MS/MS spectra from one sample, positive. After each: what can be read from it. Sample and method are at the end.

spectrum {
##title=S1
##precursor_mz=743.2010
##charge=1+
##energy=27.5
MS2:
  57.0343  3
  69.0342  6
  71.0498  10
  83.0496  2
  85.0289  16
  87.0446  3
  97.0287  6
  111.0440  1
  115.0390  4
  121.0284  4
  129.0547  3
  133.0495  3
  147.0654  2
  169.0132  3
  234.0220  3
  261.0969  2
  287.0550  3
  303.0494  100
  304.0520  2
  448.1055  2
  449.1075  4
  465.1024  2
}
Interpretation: Ion formula C32H39O20+; adduct and structure open. Class: Flavonoids.
Assigned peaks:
- 69.0342: C4H5O+
- 71.0498: C4H7O+
- 85.0289: C4H5O2+
- 97.0287: C5H5O2+
- 303.0494: C15H11O7+
- 449.1075: C21H21O11+

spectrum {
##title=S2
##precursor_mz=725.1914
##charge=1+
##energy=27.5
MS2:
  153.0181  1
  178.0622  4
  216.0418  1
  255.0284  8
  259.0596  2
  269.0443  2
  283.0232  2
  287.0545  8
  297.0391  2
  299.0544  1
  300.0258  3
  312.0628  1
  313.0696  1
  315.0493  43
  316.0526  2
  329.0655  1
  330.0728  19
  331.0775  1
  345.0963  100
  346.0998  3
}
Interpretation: Ion formula probably C32H37O19+.
Assigned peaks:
- 287.0545: C15H11O6+
- 315.0493: C16H11O7+
- 330.0728: C17H14O7+•
- 345.0963: C18H17O7+

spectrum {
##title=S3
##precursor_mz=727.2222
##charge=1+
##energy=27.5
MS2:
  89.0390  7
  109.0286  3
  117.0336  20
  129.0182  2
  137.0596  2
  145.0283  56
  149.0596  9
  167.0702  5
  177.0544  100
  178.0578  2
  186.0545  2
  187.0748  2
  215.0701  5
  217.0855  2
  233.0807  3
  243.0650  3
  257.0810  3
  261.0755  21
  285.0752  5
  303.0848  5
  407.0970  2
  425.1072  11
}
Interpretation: Likely formula C36H38O16 ([M+H]+, ion C36H39O16+).
Assigned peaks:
- 89.0390: C7H5+
- 117.0336: C8H5O+
- 145.0283: C9H5O2+
- 149.0596: C9H9O2+
- 167.0702: C9H11O3+
- 177.0544: C10H9O3+
- 215.0701: C13H11O3+
- 261.0755: C14H13O5+
- 285.0752: C16H13O5+
- 425.1072: C19H21O11+

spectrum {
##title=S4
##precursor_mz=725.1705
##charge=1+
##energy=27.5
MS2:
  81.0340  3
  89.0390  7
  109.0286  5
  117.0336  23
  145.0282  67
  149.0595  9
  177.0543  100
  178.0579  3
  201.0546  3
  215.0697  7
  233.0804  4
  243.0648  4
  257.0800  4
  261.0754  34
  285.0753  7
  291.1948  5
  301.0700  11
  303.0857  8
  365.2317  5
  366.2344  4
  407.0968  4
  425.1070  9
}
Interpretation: Likely formula C35H32O17 ([M+H]+, ion C35H33O17+).
Assigned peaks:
- 89.0390: C7H5+
- 109.0286: C6H5O2+
- 117.0336: C8H5O+
- 145.0282: C9H5O2+
- 149.0595: C9H9O2+
- 177.0543: C10H9O3+
- 215.0697: C13H11O3+
- 233.0804: C13H13O4+
- 243.0648: C14H11O4+
- 261.0754: C14H13O5+
- 285.0753: C16H13O5+
- 301.0700: C16H13O6+
- 303.0857: C16H15O6+
- 407.0968: C19H19O10+
- 425.1070: C19H21O11+

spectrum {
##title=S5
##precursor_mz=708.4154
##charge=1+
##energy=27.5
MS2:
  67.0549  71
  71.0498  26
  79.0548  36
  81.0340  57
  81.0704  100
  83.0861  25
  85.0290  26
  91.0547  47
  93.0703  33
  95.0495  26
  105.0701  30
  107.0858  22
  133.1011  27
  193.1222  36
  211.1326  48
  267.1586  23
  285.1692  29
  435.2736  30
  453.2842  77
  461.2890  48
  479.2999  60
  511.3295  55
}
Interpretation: Ion formula C34H62NO14+; adduct and structure open.
Assigned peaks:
- 67.0549: C5H7+
- 71.0498: C4H7O+
- 79.0548: C6H7+
- 81.0340: C5H5O+
- 81.0704: C6H9+
- 83.0861: C6H11+
- 85.0290: C4H5O2+
- 91.0547: C7H7+
- 93.0703: C7H9+
- 95.0495: C6H7O+
- 105.0701: C8H9+
- 107.0858: C8H11+
- 133.1011: C10H13+
- 193.1222: C12H17O2+
- 211.1326: C12H19O3+
- 267.1586: C15H23O4+
- 285.1692: C15H25O5+
- 453.2842: C25H41O7+
- 511.3295: C31H45NO5+•

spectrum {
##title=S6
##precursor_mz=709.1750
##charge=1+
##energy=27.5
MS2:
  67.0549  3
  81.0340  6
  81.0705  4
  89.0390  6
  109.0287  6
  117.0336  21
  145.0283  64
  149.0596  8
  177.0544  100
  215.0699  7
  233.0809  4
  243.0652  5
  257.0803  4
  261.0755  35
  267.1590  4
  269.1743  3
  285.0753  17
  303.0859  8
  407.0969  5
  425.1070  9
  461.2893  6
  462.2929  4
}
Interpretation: Ion formula probably C35H33O16+.
Assigned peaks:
- 81.0340: C5H5O+
- 89.0390: C7H5+
- 109.0287: C6H5O2+
- 117.0336: C8H5O+
- 145.0283: C9H5O2+
- 149.0596: C9H9O2+
- 177.0544: C10H9O3+
- 215.0699: C13H11O3+
- 243.0652: C14H11O4+
- 261.0755: C14H13O5+
- 285.0753: C16H13O5+
- 303.0859: C16H15O6+
- 407.0969: C19H19O10+
- 425.1070: C19H21O11+

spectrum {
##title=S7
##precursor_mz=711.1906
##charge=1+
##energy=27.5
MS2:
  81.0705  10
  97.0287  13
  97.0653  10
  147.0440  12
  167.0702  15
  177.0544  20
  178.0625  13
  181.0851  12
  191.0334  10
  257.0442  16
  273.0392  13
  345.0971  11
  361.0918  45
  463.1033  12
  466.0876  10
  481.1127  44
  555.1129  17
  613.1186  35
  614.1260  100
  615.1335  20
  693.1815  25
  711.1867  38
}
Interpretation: Ion formula probably C35H35O16+.
Assigned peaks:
- 81.0705: C6H9+
- 97.0287: C5H5O2+
- 97.0653: C6H9O+
- 147.0440: C9H7O2+
- 167.0702: C9H11O3+
- 177.0544: C10H9O3+
- 178.0625: C10H10O3+•
- 181.0851: C10H13O3+
- 191.0334: C10H7O4+
- 257.0442: C14H9O5+
- 273.0392: C14H9O6+
- 345.0971: C18H17O7+
- 361.0918: C18H17O8+
- 463.1033: C25H19O9+
- 466.0876: C24H18O10+•
- 481.1127: C25H21O10+
- 555.1129: C27H23O13+
- 613.1186: C29H25O15+
- 614.1260: C29H26O15+•
- 615.1335: C29H27O15+
- 693.1815: C35H33O15+
- 711.1867: C35H35O16+ precursor

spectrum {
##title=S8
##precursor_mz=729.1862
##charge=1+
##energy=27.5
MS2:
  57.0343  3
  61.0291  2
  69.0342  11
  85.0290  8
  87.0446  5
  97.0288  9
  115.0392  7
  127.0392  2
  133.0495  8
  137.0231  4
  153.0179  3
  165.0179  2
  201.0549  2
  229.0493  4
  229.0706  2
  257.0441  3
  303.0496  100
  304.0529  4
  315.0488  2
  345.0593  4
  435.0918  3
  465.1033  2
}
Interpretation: Likely formula C31H36O20 ([M+H]+, ion C31H37O20+). Class: Flavonoids.
Structure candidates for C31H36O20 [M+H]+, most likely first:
- O=c1c(OC2OCC(O)C(O)C2OC2OCC(O)C(O)C2O)c(-c2ccc(O)c(O)c2)oc2cc(OC3OC(CO)C(O)C(O)C3O)cc(O)c12 (in silico) 0.14
- Primflaside, O=c1c(OC2OC(CO)C(OC3OC(CO)C(O)C3OC3OCC(O)C(O)C3O)C(O)C2O)c(-c2ccc(O)c(O)c2)oc2cc(O)cc(O)c12 0.06
- O=c1c(OC2OCC(O)C(O)C2O)c(-c2ccc(O)c(O)c2)oc2cc(OC3OC(CO)C(O)C(O)C3OC3OCC(O)C(O)C3O)cc(O)c12 0.05
- O=c1c(OC2OC(CO)C(O)C2OC2OC(CO)C(O)C(O)C2OC2OCC(O)C(O)C2O)c(-c2ccc(O)c(O)c2)oc2cc(O)cc(O)c12 (in silico) 0.03
- none of these 0.72
Assigned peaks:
- 69.0342: C4H5O+
- 85.0290: C4H5O2+
- 87.0446: C4H7O2+
- 97.0288: C5H5O2+
- 115.0392: C5H7O3+
- 133.0495: C5H9O4+
- 303.0496: C15H11O7+

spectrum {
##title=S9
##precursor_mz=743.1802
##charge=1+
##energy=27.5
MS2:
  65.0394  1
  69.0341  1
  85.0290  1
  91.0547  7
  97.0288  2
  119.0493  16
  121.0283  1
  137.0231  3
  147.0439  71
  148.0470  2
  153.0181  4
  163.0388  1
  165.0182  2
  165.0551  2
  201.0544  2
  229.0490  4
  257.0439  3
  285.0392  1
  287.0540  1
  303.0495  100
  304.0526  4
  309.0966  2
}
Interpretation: Ion formula C35H35O18+; adduct and structure open. Class: Flavonoids.
Assigned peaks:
- 91.0547: C7H7+
- 119.0493: C8H7O+
- 147.0439: C9H7O2+
- 229.0490: C13H9O4+
- 303.0495: C15H11O7+

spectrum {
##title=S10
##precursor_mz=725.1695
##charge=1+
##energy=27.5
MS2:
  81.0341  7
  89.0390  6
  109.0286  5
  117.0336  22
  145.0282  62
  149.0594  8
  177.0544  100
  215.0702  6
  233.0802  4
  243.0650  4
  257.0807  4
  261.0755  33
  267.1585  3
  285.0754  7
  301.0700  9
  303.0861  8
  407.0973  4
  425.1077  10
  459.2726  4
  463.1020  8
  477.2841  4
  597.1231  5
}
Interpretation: Likely formula C35H32O17 ([M+H]+, ion C35H33O17+).
Assigned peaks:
- 81.0341: C5H5O+
- 89.0390: C7H5+
- 109.0286: C6H5O2+
- 117.0336: C8H5O+
- 145.0282: C9H5O2+
- 149.0594: C9H9O2+
- 177.0544: C10H9O3+
- 215.0702: C13H11O3+
- 243.0650: C14H11O4+
- 261.0755: C14H13O5+
- 285.0754: C16H13O5+
- 301.0700: C16H13O6+
- 303.0861: C16H15O6+
- 425.1077: C19H21O11+
- 463.1020: C25H19O9+
- 597.1231: C29H25O14+

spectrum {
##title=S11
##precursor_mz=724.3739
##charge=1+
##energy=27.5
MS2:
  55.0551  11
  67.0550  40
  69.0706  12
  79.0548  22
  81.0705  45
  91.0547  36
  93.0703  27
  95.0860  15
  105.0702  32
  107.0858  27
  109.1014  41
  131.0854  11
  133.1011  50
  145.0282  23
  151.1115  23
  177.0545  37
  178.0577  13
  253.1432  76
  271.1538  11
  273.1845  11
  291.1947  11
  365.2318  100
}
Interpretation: Likely formula C33H54O16 ([M+NH4]+, ion C33H58NO16+).
Assigned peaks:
- 55.0551: C4H7+
- 67.0550: C5H7+
- 69.0706: C5H9+
- 79.0548: C6H7+
- 81.0705: C6H9+
- 91.0547: C7H7+
- 93.0703: C7H9+
- 95.0860: C7H11+
- 105.0702: C8H9+
- 107.0858: C8H11+
- 109.1014: C8H13+
- 131.0854: C10H11+
- 133.1011: C10H13+
- 145.0282: C9H5O2+
- 151.1115: C10H15O+
- 177.0545: C10H9O3+
- 253.1432: C14H21O4+
- 271.1538: C14H23O5+
- 273.1845: C18H25O2+
- 291.1947: C18H27O3+
- 365.2318: C21H33O5+

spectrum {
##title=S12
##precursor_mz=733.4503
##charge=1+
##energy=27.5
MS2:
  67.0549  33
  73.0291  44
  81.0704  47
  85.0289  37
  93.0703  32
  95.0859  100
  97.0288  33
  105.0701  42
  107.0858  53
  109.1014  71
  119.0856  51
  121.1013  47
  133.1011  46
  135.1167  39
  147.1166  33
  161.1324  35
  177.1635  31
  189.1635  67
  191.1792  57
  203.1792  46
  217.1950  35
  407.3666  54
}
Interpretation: Ion formula C41H65O11+; adduct and structure open.
Assigned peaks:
- 67.0549: C5H7+
- 73.0291: C3H5O2+
- 81.0704: C6H9+
- 85.0289: C4H5O2+
- 93.0703: C7H9+
- 95.0859: C7H11+
- 97.0288: C5H5O2+
- 105.0701: C8H9+
- 107.0858: C8H11+
- 109.1014: C8H13+
- 119.0856: C9H11+
- 121.1013: C9H13+
- 133.1011: C10H13+
- 135.1167: C10H15+
- 147.1166: C11H15+
- 161.1324: C12H17+
- 177.1635: C13H21+
- 189.1635: C14H21+
- 191.1792: C14H23+
- 203.1792: C15H23+
- 217.1950: C16H25+
- 407.3666: C30H47+

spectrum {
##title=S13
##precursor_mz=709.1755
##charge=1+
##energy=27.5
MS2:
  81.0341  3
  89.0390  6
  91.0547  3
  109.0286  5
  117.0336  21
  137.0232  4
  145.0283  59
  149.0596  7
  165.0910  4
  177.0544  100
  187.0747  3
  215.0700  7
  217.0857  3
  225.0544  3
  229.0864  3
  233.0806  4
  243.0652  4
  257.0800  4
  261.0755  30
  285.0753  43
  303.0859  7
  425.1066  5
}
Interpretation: Ion formula probably C35H33O16+.
Assigned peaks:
- 89.0390: C7H5+
- 109.0286: C6H5O2+
- 117.0336: C8H5O+
- 137.0232: C7H5O3+
- 145.0283: C9H5O2+
- 149.0596: C9H9O2+
- 165.0910: C10H13O2+
- 177.0544: C10H9O3+
- 215.0700: C13H11O3+
- 243.0652: C14H11O4+
- 261.0755: C14H13O5+
- 285.0753: C16H13O5+
- 303.0859: C16H15O6+
- 425.1066: C19H21O11+

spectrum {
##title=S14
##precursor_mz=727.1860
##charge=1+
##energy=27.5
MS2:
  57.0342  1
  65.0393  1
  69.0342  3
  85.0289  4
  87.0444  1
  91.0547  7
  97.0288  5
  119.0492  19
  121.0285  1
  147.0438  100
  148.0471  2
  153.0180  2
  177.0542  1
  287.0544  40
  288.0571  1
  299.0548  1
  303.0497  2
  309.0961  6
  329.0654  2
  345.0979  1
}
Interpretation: Ion formula C35H35O17+; adduct and structure open. Class: Flavonoids.
Assigned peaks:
- 85.0289: C4H5O2+
- 91.0547: C7H7+
- 97.0288: C5H5O2+
- 119.0492: C8H7O+
- 147.0438: C9H7O2+
- 287.0544: C15H11O6+
- 309.0961: C15H17O7+

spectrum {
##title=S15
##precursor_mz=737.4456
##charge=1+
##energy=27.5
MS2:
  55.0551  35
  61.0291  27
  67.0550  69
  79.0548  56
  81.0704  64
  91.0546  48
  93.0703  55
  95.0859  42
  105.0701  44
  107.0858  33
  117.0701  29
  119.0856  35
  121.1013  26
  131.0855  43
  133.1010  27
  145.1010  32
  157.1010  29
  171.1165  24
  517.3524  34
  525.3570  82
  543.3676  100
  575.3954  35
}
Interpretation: Ion formula C40H65O12+; adduct and structure open.
Assigned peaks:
- 55.0551: C4H7+
- 61.0291: C2H5O2+
- 67.0550: C5H7+
- 79.0548: C6H7+
- 81.0704: C6H9+
- 91.0546: C7H7+
- 93.0703: C7H9+
- 95.0859: C7H11+
- 105.0701: C8H9+
- 107.0858: C8H11+
- 117.0701: C9H9+
- 119.0856: C9H11+
- 121.1013: C9H13+
- 131.0855: C10H11+
- 133.1010: C10H13+
- 145.1010: C11H13+
- 157.1010: C12H13+
- 171.1165: C13H15+
- 517.3524: C31H49O6+
- 525.3570: C33H49O5+
- 543.3676: C33H51O6+
- 575.3954: C34H55O7+

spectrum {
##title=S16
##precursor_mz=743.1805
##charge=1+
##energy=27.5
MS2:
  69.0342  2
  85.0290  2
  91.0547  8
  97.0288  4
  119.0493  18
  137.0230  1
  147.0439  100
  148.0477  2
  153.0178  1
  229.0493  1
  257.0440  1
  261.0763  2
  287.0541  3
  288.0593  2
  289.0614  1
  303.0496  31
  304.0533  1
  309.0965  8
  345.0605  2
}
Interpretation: Ion formula C35H35O18+; adduct and structure open. Class: Flavonoids.
Assigned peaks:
- 91.0547: C7H7+
- 97.0288: C5H5O2+
- 119.0493: C8H7O+
- 147.0439: C9H7O2+
- 303.0496: C15H11O7+
- 309.0965: C15H17O7+

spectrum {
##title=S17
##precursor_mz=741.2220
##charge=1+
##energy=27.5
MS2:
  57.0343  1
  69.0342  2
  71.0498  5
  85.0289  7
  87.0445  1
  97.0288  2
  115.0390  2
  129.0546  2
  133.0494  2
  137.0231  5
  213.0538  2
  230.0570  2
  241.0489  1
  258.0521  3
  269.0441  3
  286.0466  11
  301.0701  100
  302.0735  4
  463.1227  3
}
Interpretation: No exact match. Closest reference: Oxytroflavoside G, COc1cc(O)c2c(=O)c(OC3OC(COC4OC(C)C(O)C(O)C4O)C(O)C(O)C3OC3OC(C)C(O)C(O)C3O)c(-c3ccc(O)cc3)oc2c1 ([M+H]+ 755.2393), shifted by -14.0157 (-CH2). Likely C33H40O19, observed as [M+H]+. Suggests one CH2 fewer (demethylated form or lower homolog). The scaffold is a hypothesis. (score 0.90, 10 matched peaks).
Assigned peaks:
- 57.0343: C3H5O+
- 69.0342: C4H5O+
- 71.0498: C4H7O+
- 85.0289: C4H5O2+
- 97.0288: C5H5O2+
- 137.0231: C7H5O3+
- 213.0538: C13H9O3+
- 286.0466: C15H10O6+•
- 301.0701: C16H13O6+

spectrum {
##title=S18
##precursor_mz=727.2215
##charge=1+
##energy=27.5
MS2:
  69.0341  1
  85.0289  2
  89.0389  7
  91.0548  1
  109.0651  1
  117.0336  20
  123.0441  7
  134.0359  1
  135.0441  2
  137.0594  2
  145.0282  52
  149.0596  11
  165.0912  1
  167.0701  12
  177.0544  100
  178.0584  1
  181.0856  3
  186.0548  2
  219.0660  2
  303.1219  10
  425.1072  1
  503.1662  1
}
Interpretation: Ion formula C36H39O16+; adduct and structure open.
Assigned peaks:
- 89.0389: C7H5+
- 117.0336: C8H5O+
- 123.0441: C7H7O2+
- 145.0282: C9H5O2+
- 149.0596: C9H9O2+
- 167.0701: C9H11O3+
- 177.0544: C10H9O3+
- 303.1219: C17H19O5+

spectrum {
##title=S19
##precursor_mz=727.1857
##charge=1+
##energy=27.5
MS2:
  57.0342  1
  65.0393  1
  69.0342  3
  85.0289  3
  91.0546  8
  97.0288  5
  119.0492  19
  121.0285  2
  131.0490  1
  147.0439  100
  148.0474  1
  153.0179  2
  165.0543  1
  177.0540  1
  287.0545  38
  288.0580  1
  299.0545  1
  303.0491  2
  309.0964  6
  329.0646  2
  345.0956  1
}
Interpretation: Ion formula C35H35O17+; adduct and structure open. Class: Flavonoids.
Assigned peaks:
- 91.0546: C7H7+
- 97.0288: C5H5O2+
- 119.0492: C8H7O+
- 147.0439: C9H7O2+
- 287.0545: C15H11O6+
- 309.0964: C15H17O7+

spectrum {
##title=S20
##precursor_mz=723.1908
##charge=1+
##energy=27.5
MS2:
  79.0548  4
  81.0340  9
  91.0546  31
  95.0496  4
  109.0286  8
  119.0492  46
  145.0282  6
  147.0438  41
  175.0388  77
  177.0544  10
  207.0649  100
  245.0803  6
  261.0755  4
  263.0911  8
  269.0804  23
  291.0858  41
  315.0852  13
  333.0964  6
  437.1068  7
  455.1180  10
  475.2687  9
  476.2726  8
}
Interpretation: Likely formula C36H34O16 ([M+H]+, ion C36H35O16+).
Assigned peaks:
- 79.0548: C6H7+
- 81.0340: C5H5O+
- 91.0546: C7H7+
- 95.0496: C6H7O+
- 109.0286: C6H5O2+
- 119.0492: C8H7O+
- 145.0282: C9H5O2+
- 147.0438: C9H7O2+
- 175.0388: C10H7O3+
- 177.0544: C10H9O3+
- 207.0649: C11H11O4+
- 245.0803: C14H13O4+
- 261.0755: C14H13O5+
- 263.0911: C14H15O5+
- 269.0804: C16H13O4+
- 291.0858: C15H15O6+
- 315.0852: C17H15O6+
- 333.0964: C17H17O7+
- 437.1068: C20H21O11+
- 455.1180: C20H23O12+

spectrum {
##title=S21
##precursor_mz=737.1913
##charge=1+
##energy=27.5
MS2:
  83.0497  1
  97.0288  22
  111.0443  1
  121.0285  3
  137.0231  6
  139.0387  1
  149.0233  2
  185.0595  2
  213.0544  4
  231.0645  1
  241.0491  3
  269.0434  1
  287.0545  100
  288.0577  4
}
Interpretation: Ion formula probably C33H37O19+.
Assigned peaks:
- 97.0288: C5H5O2+
- 137.0231: C7H5O3+
- 213.0544: C13H9O3+
- 287.0545: C15H11O6+

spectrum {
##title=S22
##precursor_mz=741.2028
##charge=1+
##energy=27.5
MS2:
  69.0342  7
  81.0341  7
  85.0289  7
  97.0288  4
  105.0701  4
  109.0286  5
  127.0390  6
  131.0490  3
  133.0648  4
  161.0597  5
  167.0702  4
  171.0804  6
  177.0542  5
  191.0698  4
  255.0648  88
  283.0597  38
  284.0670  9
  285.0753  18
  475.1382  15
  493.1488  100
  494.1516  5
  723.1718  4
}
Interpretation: Likely formula C36H36O17 ([M+H]+, ion C36H37O17+).
Assigned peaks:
- 69.0342: C4H5O+
- 81.0341: C5H5O+
- 85.0289: C4H5O2+
- 109.0286: C6H5O2+
- 127.0390: C6H7O3+
- 161.0597: C10H9O2+
- 167.0702: C9H11O3+
- 171.0804: C12H11O+
- 177.0542: C10H9O3+
- 191.0698: C11H11O3+
- 255.0648: C15H11O4+
- 283.0597: C16H11O5+
- 285.0753: C16H13O5+
- 475.1382: C27H23O8+
- 493.1488: C27H25O9+

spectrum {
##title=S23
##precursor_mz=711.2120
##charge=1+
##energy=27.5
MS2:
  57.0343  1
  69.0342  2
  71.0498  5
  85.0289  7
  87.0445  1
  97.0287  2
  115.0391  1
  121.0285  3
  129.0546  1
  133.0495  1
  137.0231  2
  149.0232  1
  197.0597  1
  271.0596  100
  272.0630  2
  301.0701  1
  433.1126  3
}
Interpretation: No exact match. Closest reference: Camelliaside B, CC1OC(OCC2OC(Oc3c(-c4ccc(O)cc4)oc4cc(O)cc(O)c4c3=O)C(OC3OCC(O)C(O)C3O)C(O)C2O)C(O)C(O)C1O ([M+H]+ 727.2080), shifted by -15.9949 (-O). So [M+H]+ of C32H38O18. Most simply one oxygen fewer (a deoxy form), position undetermined. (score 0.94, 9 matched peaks).
Assigned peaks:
- 57.0343: C3H5O+
- 69.0342: C4H5O+
- 71.0498: C4H7O+
- 85.0289: C4H5O2+
- 97.0287: C5H5O2+
- 121.0285: C7H5O2+
- 137.0231: C7H5O3+
- 149.0232: C8H5O3+
- 197.0597: C13H9O2+
- 271.0596: C15H11O5+

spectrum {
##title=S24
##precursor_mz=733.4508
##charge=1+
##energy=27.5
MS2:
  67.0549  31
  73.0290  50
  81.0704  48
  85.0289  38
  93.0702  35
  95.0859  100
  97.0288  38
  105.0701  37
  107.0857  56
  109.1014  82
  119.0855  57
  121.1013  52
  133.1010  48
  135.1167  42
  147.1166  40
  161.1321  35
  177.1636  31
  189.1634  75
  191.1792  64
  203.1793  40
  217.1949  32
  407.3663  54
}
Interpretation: Ion formula C41H65O11+; adduct and structure open.
Assigned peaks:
- 67.0549: C5H7+
- 73.0290: C3H5O2+
- 81.0704: C6H9+
- 85.0289: C4H5O2+
- 93.0702: C7H9+
- 95.0859: C7H11+
- 97.0288: C5H5O2+
- 105.0701: C8H9+
- 107.0857: C8H11+
- 109.1014: C8H13+
- 119.0855: C9H11+
- 121.1013: C9H13+
- 133.1010: C10H13+
- 135.1167: C10H15+
- 147.1166: C11H15+
- 161.1321: C12H17+
- 177.1636: C13H21+
- 189.1634: C14H21+
- 191.1792: C14H23+
- 203.1793: C15H23+
- 217.1949: C16H25+
- 407.3663: C30H47+

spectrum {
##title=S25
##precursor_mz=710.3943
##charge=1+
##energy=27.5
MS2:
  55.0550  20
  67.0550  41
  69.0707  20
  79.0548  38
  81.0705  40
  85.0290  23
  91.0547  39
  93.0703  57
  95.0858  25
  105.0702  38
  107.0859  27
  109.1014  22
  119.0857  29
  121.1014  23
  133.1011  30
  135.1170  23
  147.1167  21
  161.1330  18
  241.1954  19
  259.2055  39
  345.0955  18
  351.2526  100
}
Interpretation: Likely formula C33H56O15 ([M+NH4]+, ion C33H60NO15+).
Assigned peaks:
- 55.0550: C4H7+
- 67.0550: C5H7+
- 69.0707: C5H9+
- 79.0548: C6H7+
- 81.0705: C6H9+
- 85.0290: C4H5O2+
- 91.0547: C7H7+
- 93.0703: C7H9+
- 95.0858: C7H11+
- 105.0702: C8H9+
- 107.0859: C8H11+
- 109.1014: C8H13+
- 119.0857: C9H11+
- 121.1014: C9H13+
- 133.1011: C10H13+
- 135.1170: C10H15+
- 147.1167: C11H15+
- 161.1330: C12H17+
- 241.1954: C18H25+
- 259.2055: C18H27O+
- 345.0955: C18H17O7+
- 351.2526: C21H35O4+
